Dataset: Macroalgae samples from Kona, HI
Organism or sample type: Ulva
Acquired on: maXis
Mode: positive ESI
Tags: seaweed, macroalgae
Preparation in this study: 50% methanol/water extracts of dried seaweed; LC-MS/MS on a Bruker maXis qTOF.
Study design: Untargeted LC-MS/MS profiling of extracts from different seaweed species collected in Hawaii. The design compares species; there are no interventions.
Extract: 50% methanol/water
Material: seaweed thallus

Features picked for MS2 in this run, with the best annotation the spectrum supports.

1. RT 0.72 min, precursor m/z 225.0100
[103.0065,4209],[119.0012,6934] C4H4KN2+,[137.0117,10000] C4H6KN2O+ (C3H4OS lost),[138.0130,1292],[139.0091,1377] C6H5NOS+•,[146.9961,3081] C5H4KN2O+ (C2H6OS lost),[155.0224,7314] C4H8KN2O2+ (C3H2S lost),[157.0194,1122],[165.0064,5254] C5H6KN2O2+ (C2H4S lost),[183.0169,1555]
ID: The ion is C7H10KN2O2S+.

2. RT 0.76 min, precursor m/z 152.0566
[86.9929,3965],[100.0248,1068],[105.0031,2445],[110.0088,3298],[110.0351,4441] C4H4N3O+ (CH2N2 lost),[123.0138,917],[128.0193,4282],[135.0302,10000] C5H3N4O+ (NH3 lost),[146.0298,1110],[152.0565,2439] C5H6N5O+ precursor
ID: The ion is C5H6N5O+.

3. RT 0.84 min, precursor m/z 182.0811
[91.0546,10000] C7H7+ (C2H5NO3 lost),[95.0494,3489] C6H7O+ (C3H5NO2 lost),[107.0498,1882] C7H7O+ (C2H5NO2 lost),[113.0082,1968],[119.0490,5361] C8H7O+ (CH5NO2 lost),[123.0445,5444] C7H7O2+ (C2H5NO lost),[131.0191,4434],[135.0673,1440],[136.0753,6284] C8H10NO+ (CH2O2 lost),[149.0292,2549]
ID: [M+H]+ of C9H11NO3. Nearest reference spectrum Tyrosine, C(c1ccc(O)cc1)C(N)C(=O)O; the fit is partial, so an isomer is as likely. The spectrum does not separate it from 3-Hydroxyphenylalanine (NC(Cc1cccc(O)c1)C(=O)O).

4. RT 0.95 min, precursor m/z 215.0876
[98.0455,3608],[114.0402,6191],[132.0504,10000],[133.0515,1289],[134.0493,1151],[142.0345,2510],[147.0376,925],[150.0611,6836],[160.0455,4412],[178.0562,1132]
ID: Unknown.

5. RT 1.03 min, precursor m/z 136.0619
[91.0531,588],[92.0238,1052] C4H2N3+ (CH4N2 lost),[94.0396,386],[103.0565,583],[107.0494,427],[109.0490,386],[119.0350,10000] C5H3N4+ (NH3 lost),[120.0362,492],[132.0500,432],[136.0623,4187] C5H6N5+ precursor
ID: The ion is C5H6N5+. Class: Imidazopyrimidines.

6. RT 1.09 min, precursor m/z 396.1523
[111.0433,903] C6H7O2+,[136.0618,2815] C5H6N5+,[195.0347,534],[200.0907,663],[246.0985,1460] C11H12N5O2+,[264.1083,10000],[265.1118,681],[396.1493,950] C16H22N5O7+ precursor
ID: Ion C16H22N5O7+, likely [M+H]+ of C16H21N5O7; structure open.

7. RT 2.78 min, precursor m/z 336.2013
[101.0604,526] C5H9O2+,[144.1009,321],[152.0557,410] C4H10NO5+,[175.0967,456] C8H15O4+,[218.1403,1116],[236.1493,10000],[237.1510,1098],[318.1919,2009] C15H28NO6+ (H2O lost),[334.1874,728],[336.2015,4487] C15H30NO7+ precursor
ID: Formula only (level 4): C15H29NO7, [M+H]+.

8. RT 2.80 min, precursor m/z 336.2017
[101.0595,685] C5H9O2+,[144.1026,654] C7H14NO2+,[162.1132,306],[218.1390,1071] C10H20NO4+,[236.1488,10000],[237.1524,894],[238.1521,258],[318.1919,1050] C15H28NO6+ (H2O lost),[336.2017,3613] C15H30NO7+ precursor
ID: Level 4: C15H29NO7 | [M+H]+.

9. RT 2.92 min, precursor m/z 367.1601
[85.0287,210],[95.0494,988] C6H7O+,[113.0598,10000] C6H9O2+,[114.0632,704],[127.0387,219],[169.0862,3013] C9H13O3+,[170.0892,212],[187.0963,6978] C9H15O4+,[188.0993,534]
ID: The ion is C15H27O10+.

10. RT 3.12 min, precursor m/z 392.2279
[144.1026,431] C7H14NO2+,[162.1117,360],[236.1492,10000],[237.1530,1112],[348.2023,947] C16H30NO7+ (C2H4O lost),[356.2062,655] C18H30NO6+ (2 H2O lost),[374.2159,1730] C18H32NO7+ (H2O lost),[375.2194,537],[390.1461,505],[392.2261,1965] C18H34NO8+ precursor
ID: Level 4: C18H33NO8 | [M+H]+.

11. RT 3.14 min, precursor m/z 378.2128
[79.0543,668] C6H7+,[97.0654,597] C6H9O+,[125.0591,887] C7H9O2+,[144.0989,418],[152.0558,736] C4H10NO5+,[236.1496,10000],[237.1536,1719],[360.2013,2520] C17H30NO7+ (H2O lost),[361.2177,338],[378.2119,8916] C17H32NO8+ precursor
ID: C17H32NO8+ fits the precursor and fragments; [M+H]+ of C17H31NO8. Structure not assigned.

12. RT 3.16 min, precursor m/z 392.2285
[144.1026,459] C7H14NO2+,[162.1131,275],[236.1496,10000],[237.1519,1168],[348.2008,1361] C16H30NO7+ (C2H4O lost),[356.2058,483] C18H30NO6+ (2 H2O lost),[374.2174,1870] C18H32NO7+ (H2O lost),[375.2207,325],[390.1470,320],[392.2282,2067] C18H34NO8+ precursor
ID: Formula only (level 4): C18H33NO8, [M+H]+.

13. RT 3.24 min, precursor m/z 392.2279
[144.1026,611] C7H14NO2+,[236.1495,10000],[237.1518,1102],[348.2007,2649] C16H30NO7+ (C2H4O lost),[349.2050,388],[356.2072,692] C18H30NO6+ (2 H2O lost),[374.2174,3499] C18H32NO7+ (H2O lost),[375.2203,811],[390.2104,459],[392.2276,3762] C18H34NO8+ precursor
ID: C18H34NO8+ fits the precursor and fragments; [M+H]+ of C18H33NO8. Structure not assigned.

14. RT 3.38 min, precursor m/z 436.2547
[144.1025,495] C7H14NO2+,[236.1495,10000],[237.1534,1360],[382.2214,1554] C20H32NO6+ (3 H2O lost),[383.2262,355],[392.2295,358],[400.2324,8770] C20H34NO7+ (2 H2O lost),[401.2372,1727],[402.2374,551],[434.2373,802]
ID: Level 4: C20H38NO9+.

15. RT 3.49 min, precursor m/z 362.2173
[81.0700,303],[144.1019,614] C7H14NO2+,[162.1115,563] C7H16NO3+,[236.1492,10000],[237.1526,1115],[326.1975,216],[342.1919,220],[344.2037,454],[360.2017,1516],[362.2165,2830] C17H32NO7+ precursor
ID: Formula C17H31NO7 ([M+H]+), rings plus double bonds: 3. No structure assigned.

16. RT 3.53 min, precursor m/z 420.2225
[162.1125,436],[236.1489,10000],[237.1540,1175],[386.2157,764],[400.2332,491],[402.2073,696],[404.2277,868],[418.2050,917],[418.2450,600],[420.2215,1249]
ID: Unassigned.

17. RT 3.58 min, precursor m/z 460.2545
[144.1029,723],[236.1490,10000],[237.1532,1069],[243.0855,462] C11H15O6+,[371.1691,1042] C18H27O8+ (C4H11NO lost),[426.2495,549],[442.2440,2798] C22H36NO8+ (H2O lost),[443.2484,820],[444.2580,1094],[460.2538,3789] C22H38NO9+ precursor
ID: Formula only (level 4): C22H37NO9, [M+H]+.

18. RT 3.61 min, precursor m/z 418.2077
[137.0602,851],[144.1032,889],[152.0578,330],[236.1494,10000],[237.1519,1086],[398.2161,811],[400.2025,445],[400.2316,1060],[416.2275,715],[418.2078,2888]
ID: Unassigned.

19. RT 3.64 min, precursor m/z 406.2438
[136.0601,307],[144.1022,583] C7H14NO2+,[152.0567,343],[236.1493,10000],[237.1531,1039],[374.2154,1469],[388.2332,2312] C19H34NO7+ (H2O lost),[389.2365,501],[404.2292,1561],[406.2439,4417] C19H36NO8+ precursor
ID: Ion C19H36NO8+; neutral C19H35NO8, RDBE 3; structure open.

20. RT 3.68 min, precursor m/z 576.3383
[236.1492,10000],[237.1528,1222],[522.3068,1555] C28H44NO8+ (3 H2O lost),[538.3006,1074],[540.3179,2222] C28H46NO9+ (2 H2O lost),[556.3116,2057],[558.3273,2222] C28H48NO10+ (H2O lost),[573.2507,1708],[574.3208,1986],[576.3362,1737] C28H50NO11+ precursor
ID: Formula C28H49NO11 ([M+H]+), rings plus double bonds: 5. No structure assigned.

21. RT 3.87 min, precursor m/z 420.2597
[144.1014,508] C7H14NO2+,[162.1124,386],[236.1493,10000],[237.1526,1243],[402.2477,847] C20H36NO7+ (H2O lost),[403.2520,233],[418.2440,222],[420.2591,4590] C20H38NO8+ precursor
ID: Tentative composition C20H38NO8+.

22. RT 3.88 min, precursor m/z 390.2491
[95.0851,222],[144.1017,539] C7H14NO2+,[162.1146,432],[180.1016,271],[236.1491,10000],[237.1532,1160],[354.2257,264],[372.2385,2085] C19H34NO6+ (H2O lost),[388.2302,215],[390.2486,1832] C19H36NO7+ precursor
ID: Level 4: C19H36NO7+.

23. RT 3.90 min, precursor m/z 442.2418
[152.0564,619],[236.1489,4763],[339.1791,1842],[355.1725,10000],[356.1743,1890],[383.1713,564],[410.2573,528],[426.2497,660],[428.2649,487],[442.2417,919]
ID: Unassigned.

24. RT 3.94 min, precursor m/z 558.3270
[236.1491,10000],[237.1522,1105],[522.3069,3425] C28H44NO8+ (2 H2O lost),[523.3094,1212],[524.3210,1389],[538.3006,1385],[540.3160,2893] C28H46NO9+ (H2O lost),[542.3304,1715],[556.3108,2329],[558.3256,1877] C28H48NO10+ precursor
ID: Formula only (level 4): C28H47NO10, [M+H]+.

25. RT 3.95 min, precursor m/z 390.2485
[93.0701,211],[95.0854,264],[144.1016,449] C7H14NO2+,[236.1492,10000],[237.1515,1102],[354.2256,654],[372.2385,3765] C19H34NO6+ (H2O lost),[373.2407,667],[390.2493,3228] C19H36NO7+ precursor
ID: The ion is best explained as C19H36NO7+.

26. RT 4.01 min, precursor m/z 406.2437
[125.0962,263],[144.1020,467] C7H14NO2+,[162.1120,391],[236.1490,10000],[237.1522,1182],[388.2330,1761] C19H34NO7+ (H2O lost),[389.2364,362],[406.2430,3325] C19H36NO8+ precursor
ID: Ion C19H36NO8+, likely [M+H]+ of C19H35NO8; structure open. Class: Fatty Acyls.

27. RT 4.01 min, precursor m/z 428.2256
[236.1479,1550],[325.1617,1053] C15H26NaO6+,[339.1430,303],[341.1569,10000] C15H26NaO7+ (C4H9NO lost),[342.1602,1591],[343.1651,296],[369.1468,264],[384.2380,392],[428.2240,1167] C19H35NNaO8+ precursor
ID: Ion C19H35NNaO8+, likely [M+Na]+ of C19H35NO8; structure open. Another ion of the same compound would help confirm this.

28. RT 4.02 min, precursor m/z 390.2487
[105.0712,350],[144.1017,642] C7H14NO2+,[145.1037,363],[236.1493,10000],[237.1523,943],[291.1957,509] C18H27O3+ (CH9NO4 lost),[370.2209,380],[372.2375,1173] C19H34NO6+ (H2O lost),[388.2328,2341],[390.2481,2087] C19H36NO7+ precursor
ID: The ion is best explained as C19H36NO7+.

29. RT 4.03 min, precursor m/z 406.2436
[125.0959,350],[144.1020,498] C7H14NO2+,[162.1128,360],[236.1492,10000],[237.1526,1210],[238.1544,208],[388.2325,1589] C19H34NO7+ (H2O lost),[389.2351,366],[406.2432,2961] C19H36NO8+ precursor
ID: Ion C19H36NO8+, likely [M+H]+ of C19H35NO8; structure open.

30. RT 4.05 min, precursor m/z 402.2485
[109.0997,299],[144.1029,500],[162.1131,306],[229.1444,432] C12H21O4+,[236.1487,10000],[237.1518,534],[384.2369,848] C20H34NO6+ (H2O lost),[388.2328,823] C19H34NO7+ (CH2 lost),[402.2477,1144] C20H36NO7+ precursor
ID: Best formula C20H35NO7 as [M+H]+; not identified further.
